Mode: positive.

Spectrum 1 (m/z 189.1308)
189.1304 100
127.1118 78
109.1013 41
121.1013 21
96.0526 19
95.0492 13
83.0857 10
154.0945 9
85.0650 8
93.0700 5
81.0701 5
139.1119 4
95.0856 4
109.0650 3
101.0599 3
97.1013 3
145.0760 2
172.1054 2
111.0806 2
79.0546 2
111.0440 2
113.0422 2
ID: Best ion formula, uncertain: C10H21OS+. RT 193 s.
Annotated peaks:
m/z 189.1304 C10H21OS+ precursor
m/z 139.1119 C9H15O+ (CH6S lost)
m/z 127.1118 C8H15O+ (C2H6S lost)
m/z 109.1013 C8H13+ (C2H8OS lost)
m/z 95.0856 C7H11+ (C3H10OS lost)
m/z 93.0700 C7H9+ (C3H12OS lost)
m/z 85.0650 C5H9O+
m/z 83.0857 C6H11+
m/z 81.0701 C6H9+

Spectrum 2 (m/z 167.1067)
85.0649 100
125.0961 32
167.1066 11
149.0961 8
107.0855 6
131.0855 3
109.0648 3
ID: The ion is C10H15O2+. RT 195 s.
Annotated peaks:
m/z 167.1066 C10H15O2+ precursor
m/z 149.0961 C10H13O+ (H2O lost)
m/z 125.0961 C8H13O+ (C2H2O lost)
m/z 107.0855 C8H11+ (C2H4O2 lost)
m/z 85.0649 C5H9O+ (C5H6O lost)

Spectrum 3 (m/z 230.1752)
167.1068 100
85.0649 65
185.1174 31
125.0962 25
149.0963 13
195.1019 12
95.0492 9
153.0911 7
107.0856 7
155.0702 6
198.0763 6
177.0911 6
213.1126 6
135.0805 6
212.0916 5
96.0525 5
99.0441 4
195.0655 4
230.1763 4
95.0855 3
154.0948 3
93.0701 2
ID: The ion is C12H24NO3+. RT 196 s.
Annotated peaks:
m/z 230.1763 C12H24NO3+ precursor
m/z 185.1174 C10H17O3+ (C2H7N lost)
m/z 167.1068 C10H15O2+ (C2H9NO lost)
m/z 153.0911 C9H13O2+ (C3H11NO lost)
m/z 149.0963 C10H13O+ (C2H11NO2 lost)
m/z 135.0805 C9H11O+ (C3H13NO2 lost)
m/z 125.0962 C8H13O+
m/z 107.0856 C8H11+
m/z 99.0441 C5H7O2+
m/z 95.0492 C6H7O+
m/z 85.0649 C5H9O+

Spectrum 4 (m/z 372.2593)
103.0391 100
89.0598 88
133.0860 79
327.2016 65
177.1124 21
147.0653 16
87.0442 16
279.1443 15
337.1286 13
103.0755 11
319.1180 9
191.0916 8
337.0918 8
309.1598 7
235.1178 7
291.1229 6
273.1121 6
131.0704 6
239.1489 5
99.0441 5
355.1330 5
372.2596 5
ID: Likely formula C16H34O8 ([M+NH4]+, ion C16H38NO8+). Class: Organooxygen compounds. RT 196 s.
Annotated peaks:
m/z 372.2596 C16H38NO8+ precursor
m/z 327.2016 C14H31O8+ (C2H7N lost)
m/z 239.1489 C10H23O6+
m/z 191.0916 C8H15O5+
m/z 177.1124 C8H17O4+
m/z 147.0653 C6H11O4+
m/z 133.0860 C6H13O3+
m/z 131.0704 C6H11O3+
m/z 103.0755 C5H11O2+
m/z 103.0391 C4H7O3+
m/z 99.0441 C5H7O2+
m/z 89.0598 C4H9O2+
m/z 87.0442 C4H7O2+

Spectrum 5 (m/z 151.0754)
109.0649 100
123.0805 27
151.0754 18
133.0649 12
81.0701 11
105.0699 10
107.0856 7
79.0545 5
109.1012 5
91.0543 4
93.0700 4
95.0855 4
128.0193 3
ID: The ion is C9H11O2+. RT 198 s.
Annotated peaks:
m/z 151.0754 C9H11O2+ precursor
m/z 133.0649 C9H9O+ (H2O lost)
m/z 109.0649 C7H9O+ (C2H2O lost)
m/z 107.0856 C8H11+ (CO2 lost)
m/z 105.0699 C8H9+ (CH2O2 lost)
m/z 91.0543 C7H7+ (C2H4O2 lost)
m/z 81.0701 C6H9+ (C3H2O2 lost)
m/z 79.0545 C6H7+ (C3H4O2 lost)

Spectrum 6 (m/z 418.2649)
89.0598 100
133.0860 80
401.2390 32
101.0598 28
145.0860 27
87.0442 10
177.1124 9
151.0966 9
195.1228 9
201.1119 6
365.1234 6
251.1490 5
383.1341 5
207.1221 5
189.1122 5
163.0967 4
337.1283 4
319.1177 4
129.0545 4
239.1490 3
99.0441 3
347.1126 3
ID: Likely formula C17H36O10 ([M+NH4]+, ion C17H40NO10+). RT 199 s.
Annotated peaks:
m/z 401.2390 C17H37O10+ (NH3 lost)
m/z 207.1221 C9H19O5+
m/z 201.1119 C10H17O4+
m/z 195.1228 C8H19O5+
m/z 189.1122 C9H17O4+
m/z 177.1124 C8H17O4+
m/z 163.0967 C7H15O4+
m/z 151.0966 C6H15O4+
m/z 145.0860 C7H13O3+
m/z 133.0860 C6H13O3+
m/z 101.0598 C5H9O2+
m/z 89.0598 C4H9O2+
m/z 87.0442 C4H7O2+

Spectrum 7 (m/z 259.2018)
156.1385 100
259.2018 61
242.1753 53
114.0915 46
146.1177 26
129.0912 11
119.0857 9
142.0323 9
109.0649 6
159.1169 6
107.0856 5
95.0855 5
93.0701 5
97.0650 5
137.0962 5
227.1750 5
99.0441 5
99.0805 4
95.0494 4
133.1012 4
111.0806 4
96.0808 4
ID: Likely formula C13H26N2O3 ([M+H]+, ion C13H27N2O3+). RT 201 s.
Annotated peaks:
m/z 259.2018 C13H27N2O3+ precursor
m/z 242.1753 C13H24NO3+ (NH3 lost)
m/z 227.1750 C12H23N2O2+ (CH4O lost)
m/z 159.1169 C12H15+
m/z 156.1385 C9H18NO+
m/z 146.1177 C7H16NO2+
m/z 137.0962 C9H13O+
m/z 129.0912 C7H13O2+
m/z 119.0857 C9H11+
m/z 114.0915 C6H12NO+
m/z 109.0649 C7H9O+
m/z 107.0856 C8H11+
m/z 99.0441 C5H7O2+
m/z 97.0650 C6H9O+
m/z 95.0855 C7H11+
m/z 93.0701 C7H9+

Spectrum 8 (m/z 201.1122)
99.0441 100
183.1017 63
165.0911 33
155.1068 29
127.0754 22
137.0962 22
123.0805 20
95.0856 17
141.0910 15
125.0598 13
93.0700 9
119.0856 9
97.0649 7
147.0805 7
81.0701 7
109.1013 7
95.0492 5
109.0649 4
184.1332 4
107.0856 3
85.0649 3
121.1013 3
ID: Likely formula C10H16O4 ([M+H]+, ion C10H17O4+). RT 202 s.
Annotated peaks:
m/z 183.1017 C10H15O3+ (H2O lost)
m/z 165.0911 C10H13O2+ (2 H2O lost)
m/z 155.1068 C9H15O2+ (CH2O2 lost)
m/z 147.0805 C10H11O+ (3 H2O lost)
m/z 141.0910 C8H13O2+ (C2H4O2 lost)
m/z 137.0962 C9H13O+ (CH2O2 + H2O lost)
m/z 127.0754 C7H11O2+ (C3H6O2 lost)
m/z 125.0598 C7H9O2+ (C3H8O2 lost)
m/z 119.0856 C9H11+ (CH6O4 lost)
m/z 109.1013 C8H13+ (C2H4O4 lost)
m/z 109.0649 C7H9O+ (C3H8O3 lost)
m/z 99.0441 C5H7O2+
m/z 97.0649 C6H9O+
m/z 95.0856 C7H11+
m/z 95.0492 C6H7O+
m/z 93.0700 C7H9+
m/z 81.0701 C6H9+
Chance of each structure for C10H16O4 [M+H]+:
6,9-dioxo-decanoic acid, CC(=O)CCC(=O)CCCCC(=O)O (0.16)
something else (0.84)

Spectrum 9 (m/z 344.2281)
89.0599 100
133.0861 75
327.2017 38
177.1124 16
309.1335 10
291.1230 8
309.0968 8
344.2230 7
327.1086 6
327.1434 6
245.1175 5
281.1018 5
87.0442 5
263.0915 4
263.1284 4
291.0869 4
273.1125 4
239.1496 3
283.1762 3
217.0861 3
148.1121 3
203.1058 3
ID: heptaethylene glycol, OCCOCCOCCOCCOCCOCCOCCO or a close isomer (C14H30O8, [M+NH4]+). RT 203 s.
Annotated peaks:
m/z 327.2017 C14H31O8+ (NH3 lost)
m/z 177.1124 C8H17O4+
m/z 133.0861 C6H13O3+
m/z 89.0599 C4H9O2+
m/z 87.0442 C4H7O2+
Chance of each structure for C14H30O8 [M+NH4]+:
heptaethylene glycol, OCCOCCOCCOCCOCCOCCOCCO (0.15)
something else (0.85)

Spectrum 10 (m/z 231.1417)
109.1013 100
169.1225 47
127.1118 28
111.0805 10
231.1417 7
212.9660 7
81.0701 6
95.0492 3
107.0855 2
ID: The ion is C12H23O2S+. RT 205 s.
Annotated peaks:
m/z 231.1417 C12H23O2S+ precursor
m/z 169.1225 C10H17O2+ (C2H6S lost)
m/z 127.1118 C8H15O+
m/z 111.0805 C7H11O+
m/z 109.1013 C8H13+
m/z 81.0701 C6H9+

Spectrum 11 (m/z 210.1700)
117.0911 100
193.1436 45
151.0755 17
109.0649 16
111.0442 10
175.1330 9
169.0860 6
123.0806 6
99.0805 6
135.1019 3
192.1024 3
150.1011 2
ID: Likely formula C9H20O4 ([M+NH4]+, ion C9H24NO4+). Class: Organooxygen compounds. RT 206 s.
Annotated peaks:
m/z 193.1436 C9H21O4+ (NH3 lost)
m/z 175.1330 C9H19O3+ (H2O + NH3 lost)
m/z 117.0911 C6H13O2+ (C3H11NO2 lost)
m/z 109.0649 C7H9O+
m/z 99.0805 C6H11O+
Chance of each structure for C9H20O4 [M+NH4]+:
1-[2-(2-hydroxypropoxy)propoxy]propan-2-ol, CC(O)COCC(C)OCC(C)O (0.12)
3-[3-(3-hydroxypropoxy)propoxy]propan-1-ol, OCCCOCCCOCCCO (0.08)
something else (0.80)

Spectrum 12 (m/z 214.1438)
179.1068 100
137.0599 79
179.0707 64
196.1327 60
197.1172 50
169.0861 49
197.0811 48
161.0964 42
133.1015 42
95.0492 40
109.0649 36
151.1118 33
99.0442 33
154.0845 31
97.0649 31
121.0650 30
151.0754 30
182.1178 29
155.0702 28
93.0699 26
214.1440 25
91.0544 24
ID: The ion is C11H20NO3+. RT 208 s.
Annotated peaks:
m/z 214.1440 C11H20NO3+ precursor
m/z 197.1172 C11H17O3+ (NH3 lost)
m/z 196.1327 C11H18NO2+ (H2O lost)
m/z 182.1178 C10H16NO2+ (CH4O lost)
m/z 179.1068 C11H15O2+ (H2O + NH3 lost)
m/z 169.0861 C9H13O3+ (C2H7N lost)
m/z 161.0964 C11H13O+ (2 H2O + NH3 lost)
m/z 155.0702 C8H11O3+ (C3H9N lost)
m/z 151.1118 C10H15O+ (CH5NO2 lost)
m/z 151.0754 C9H11O2+ (C2H9NO lost)
m/z 137.0599 C8H9O2+ (C3H11NO lost)
m/z 133.1015 C10H13+ (CH7NO3 lost)
m/z 121.0650 C8H9O+ (C3H11NO2 lost)
m/z 109.0649 C7H9O+
m/z 99.0442 C5H7O2+
m/z 97.0649 C6H9O+
m/z 95.0492 C6H7O+
m/z 93.0699 C7H9+
m/z 91.0544 C7H7+

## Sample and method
Source given for the study: environmental samples
Instrument: Q Exactive
Study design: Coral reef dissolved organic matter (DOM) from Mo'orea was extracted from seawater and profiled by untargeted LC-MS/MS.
Method: Q Exactive LC-MS/MS, PPL extract
Setting: coral reef, Mo'orea
Material: seawater DOM (PPL extract)
Data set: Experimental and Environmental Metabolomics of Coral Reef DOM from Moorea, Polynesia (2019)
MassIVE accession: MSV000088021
